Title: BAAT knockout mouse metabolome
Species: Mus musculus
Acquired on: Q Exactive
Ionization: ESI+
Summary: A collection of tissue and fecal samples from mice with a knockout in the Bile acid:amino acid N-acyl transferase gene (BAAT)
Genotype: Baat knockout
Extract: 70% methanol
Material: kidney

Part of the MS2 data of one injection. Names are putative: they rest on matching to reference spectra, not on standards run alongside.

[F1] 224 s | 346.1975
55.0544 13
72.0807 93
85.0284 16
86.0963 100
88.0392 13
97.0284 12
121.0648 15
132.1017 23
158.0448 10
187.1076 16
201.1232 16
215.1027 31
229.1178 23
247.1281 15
Ion C15H28N3O6+, likely [M+H]+ of C15H27N3O6; structure open. Likely class: Polypeptides. (p = 0.92).
Chance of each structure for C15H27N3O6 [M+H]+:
- 48% Ile-Asp-Val, CCC(C)C(N)C(=O)NC(CC(=O)O)C(=O)NC(C(=O)O)C(C)C
- 17% Leu-Asp-Val, CC(C)CC(N)C(=O)NC(CC(=O)O)C(=O)NC(C(=O)O)C(C)C
- 35% something else

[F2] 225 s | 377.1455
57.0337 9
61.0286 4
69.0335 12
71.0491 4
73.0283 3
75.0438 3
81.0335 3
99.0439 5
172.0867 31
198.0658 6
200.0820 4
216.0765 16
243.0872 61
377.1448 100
Putatively Riboflavin (C17H20N4O6, [M+H]+): Cc1cc2nc3c(=O)[nH]c(=O)nc-3n(CC(O)C(O)C(O)CO)c2cc1C. Class: Organoheterocyclic compounds / Pteridines and derivatives.

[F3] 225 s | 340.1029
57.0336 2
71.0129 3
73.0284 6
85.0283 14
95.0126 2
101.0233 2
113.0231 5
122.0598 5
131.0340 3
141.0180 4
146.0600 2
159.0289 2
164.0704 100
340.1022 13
Fragments: 164.0704 C9H10NO2+, 141.0180 C6H5O4+, 122.0598 C7H8NO+, 113.0231 C5H5O3+, 85.0283 C4H5O2+, 73.0284 C3H5O2+. Level 3: related to the [M+H]+ ion of Acetaminophen glucuronide, CC(=O)Nc1ccc(OC2OC(C(=O)O)C(O)C(O)C2O)cc1, with +C (+12.0000 Da). Formula C15H17NO8, [M+H]+. The formula is firmer than the structure.

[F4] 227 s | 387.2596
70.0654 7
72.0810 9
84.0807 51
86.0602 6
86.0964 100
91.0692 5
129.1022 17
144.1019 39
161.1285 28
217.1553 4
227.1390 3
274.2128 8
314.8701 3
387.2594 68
Ion C18H35N4O5+, likely [M+H]+ of C18H34N4O5; structure open. (p = 0.95).
Chance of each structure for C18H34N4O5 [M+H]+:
- 10% COC(=O)C(CCCCN)NC(=O)C(CC(C)C)NC(=O)C(C)NC(C)=O (in silico)
- 90% something else

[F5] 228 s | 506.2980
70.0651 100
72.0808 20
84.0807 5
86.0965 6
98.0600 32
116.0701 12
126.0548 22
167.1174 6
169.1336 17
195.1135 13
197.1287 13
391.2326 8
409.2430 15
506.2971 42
Ion C25H40N5O6+, likely [M+H]+ of C25H39N5O6; structure open. Likely class: Polypeptides. (p = 0.92).
Chance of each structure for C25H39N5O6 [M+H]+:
- 16% CC(C)C(NC(=O)C1CCCN1C(=O)C1CCCN1C(=O)C1CCCN1)C(=O)N1CCCC1C(=O)O (in silico)
- 6% CC(C)C(NC(=O)C1CCCN1C(=O)C1CCCN1)C(=O)N1CCCC1C(=O)N1CCCC1C(=O)O (in silico)
- 78% something else
